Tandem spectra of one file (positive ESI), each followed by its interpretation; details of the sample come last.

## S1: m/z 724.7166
strong (>30%): 706.7075 [C46H92NO3+]
medium (5-30%): 89.0599 310.3108 [C20H40NO+] 320.3316 [C22H42N+] 338.3428 356.3534 368.3907 507.4419 688.6957 [C46H90NO2+] 724.7172 [C46H94NO4+ precursor]
weak (<5%): 95.0856 [C7H11+] 133.0861 292.2997 [C20H38N+] 396.4212
Annotation: C46H94NO4+; most likely C46H93NO4 as [M+H]+. No structure assigned. Likely class: Sphingolipids. Estimated probability 0.94. Eluted at 669 s. Energy setting: 35.

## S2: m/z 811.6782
strong (>30%): 811.6782 [C50H92NaO6+ precursor]
weak (<5%): 95.0853 [C7H11+] 109.1008 [C8H13+] 121.1009 [C9H13+] 426.1437 507.4405 [C32H59O4+] 521.4572 [C33H61O4+] 529.4223 533.4574 [C34H61O4+] 535.4738 537.4786 543.4382 547.4715 [C35H63O4+] 557.4523 [C34H62NaO4+]
Annotation: C50H92NaO6+; most likely C50H92O6 as [M+Na]+. No structure assigned. Estimated probability 0.90. Eluted at 702 s. Energy setting: 35.

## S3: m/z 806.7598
strong (>30%): 507.4771 [C33H63O3+] 535.5083 [C35H67O3+] 561.5235 [C37H69O3+]
medium (5-30%): 97.1009 [C7H13+] 521.4559 [C33H61O4+] 533.4926 [C35H65O3+] 547.4715 563.5394 [C37H71O3+] 589.5548 [C39H73O3+]
weak (<5%): 95.0852 [C7H11+] 109.1008 [C8H13+] 111.1165 [C8H15+] 121.1010 535.5554
Annotation: Ion formula probably C51H100NO5+. Eluted at 760 s. Energy setting: 35.

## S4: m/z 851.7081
strong (>30%): 851.7087 [C53H96NaO6+ precursor]
weak (<5%): 95.0852 [C7H11+] 121.1010 [C9H13+] 547.4709 [C35H63O4+] 549.4853 550.4828 551.4854 569.4537 571.4696 575.5027 [C37H67O4+] 578.5107 579.5151 595.4696 [C37H64NaO4+] 597.4860
Annotation: C53H96NaO6+; most likely C53H96O6 as [M+Na]+. No structure assigned. Estimated probability 0.92. Eluted at 717 s. Energy setting: 35.

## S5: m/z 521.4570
strong (>30%): 521.4561 [C33H61O4+ precursor]
medium (5-30%): 71.0854 [C5H11+] 81.0696 [C6H9+] 83.0853 [C6H11+] 85.1009 [C6H13+] 95.0853 [C7H11+] 97.1009 [C7H13+] 109.1009 [C8H13+]
weak (<5%): 93.0696 [C7H9+] 111.1165 [C8H15+] 121.1011 [C9H13+] 123.1165 [C9H15+] 135.1167 [C10H15+] 237.2213 [C16H29O+]
Annotation: C33H61O4+; most likely C33H62O5 as [M+H-H2O]+. No structure assigned. Estimated probability 0.94. Eluted at 717 s. Energy setting: 35.

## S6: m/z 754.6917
strong (>30%): 481.4252 [C30H57O4+] 495.4410 [C31H59O4+] 509.4565 [C32H61O4+] 537.4873 [C34H65O4+]
medium (5-30%): 85.1011 [C6H13+] 95.0854 [C7H11+] 109.1011 [C8H13+] 123.1167 [C9H15+] 467.4098 [C29H55O4+] 523.4722 [C33H63O4+]
weak (<5%): 97.1011 [C7H13+] 183.1742 [C12H23O+] 211.2057 495.3998
Annotation: Level 3: TG 43:0 | C46H88O6 | [M+NH4]+. Sum composition; the individual chains are not resolved. Eluted at 702 s. Energy setting: 35.

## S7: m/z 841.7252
strong (>30%): 841.7250 [C52H98NaO6+ precursor]
weak (<5%): 95.0854 [C7H11+] 109.1009 [C8H13+] 537.4869 [C34H65O4+] 559.4692 563.5029 [C36H67O4+] 577.5187 [C37H69O4+] 585.4858 [C36H66NaO4+] 599.5001 [C37H68NaO4+]
Annotation: C52H98NaO6+; most likely C52H98O6 as [M+Na]+. No structure assigned. Estimated probability 0.90. Eluted at 760 s. Energy setting: 35.

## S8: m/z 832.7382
strong (>30%): 275.2002 [C18H27O2+] 523.4719 [C33H63O4+] 559.4351 587.4666
medium (5-30%): 89.0594 95.0852 [C7H11+] 109.1011 [C8H13+] 133.0856 177.1272 [C12H17O+] 331.2267 [C21H31O3+] 534.4608 535.4625 589.5104 815.6820
Annotation: C52H98NO6+; most likely C52H94O6 as [M+NH4]+. No structure assigned. Estimated probability 0.90. Eluted at 678 s. Energy setting: 35.

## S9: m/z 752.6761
strong (>30%): 453.3944 [C28H53O4+] 467.4097 [C29H55O4+] 479.4099 [C30H55O4+] 481.4255 [C30H57O4+] 493.4257 [C31H57O4+] 507.4409 [C32H59O4+] 535.4721 [C34H63O4+]
medium (5-30%): 95.0853 [C7H11+] 109.1009 [C8H13+] 509.4567 [C32H61O4+] 521.4568 [C33H61O4+] 549.4877 [C35H65O4+] 563.5031 [C36H67O4+] 577.5193 [C37H69O4+]
Annotation: triacylglycerol; TG 43:1; C46H86O6; [M+NH4]+. Eluted at 672 s. Energy setting: 35.

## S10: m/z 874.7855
strong (>30%): 133.0858 339.2910 [C24H37N+•] 476.4312 [C27H58NO5+] 577.5192 [C37H69O4+] 603.5386 620.4746 810.2208 859.6378
medium (5-30%): 95.0854 [C7H11+] 100.1119 194.7824 313.2745 [C22H35N+•] 319.7623 404.7098
Annotation: Ion formula C55H104NO6+; adduct and structure open. Estimated probability 0.96. Eluted at 712 s. Energy setting: 35.

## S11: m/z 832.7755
strong (>30%): 533.4927 [C35H65O3+] 547.4716 [C35H63O4+] 561.5237 [C37H69O3+]
medium (5-30%): 89.0594 95.0854 [C7H11+] 97.1009 [C7H13+] 111.1166 [C8H15+] 133.0857 535.5090 [C35H67O3+] 587.5411 589.5552 [C39H73O3+]
weak (<5%): 135.1168 [C10H15+] 177.1119 337.8243
Annotation: Ion formula probably C53H102NO5+. Eluted at 760 s. Energy setting: 35.

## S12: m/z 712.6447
strong (>30%): 439.3783 [C27H51O4+] 467.4095 [C29H55O4+] 495.4409 [C31H59O4+]
medium (5-30%): 81.0698 [C6H9+] 85.1011 [C6H13+] 95.0855 [C7H11+] 109.1011 [C8H13+] 183.1743 [C12H23O+] 523.4716 [C33H63O4+]
weak (<5%): 83.0855 97.1012 123.1168
Annotation: [M+NH4]+ of TG 40:0, C43H82O6 (rule-based lipid annotation). Eluted at 657 s. Energy setting: 35.

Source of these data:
Species: Homo sapiens
Instrument: Obitrap ID-X Tribrid
Material: tibial bone
Decomposition stage: Fresh
Time: 2-10 days (fresh, pre-placement)
Clinical group: deceased body donor
Method: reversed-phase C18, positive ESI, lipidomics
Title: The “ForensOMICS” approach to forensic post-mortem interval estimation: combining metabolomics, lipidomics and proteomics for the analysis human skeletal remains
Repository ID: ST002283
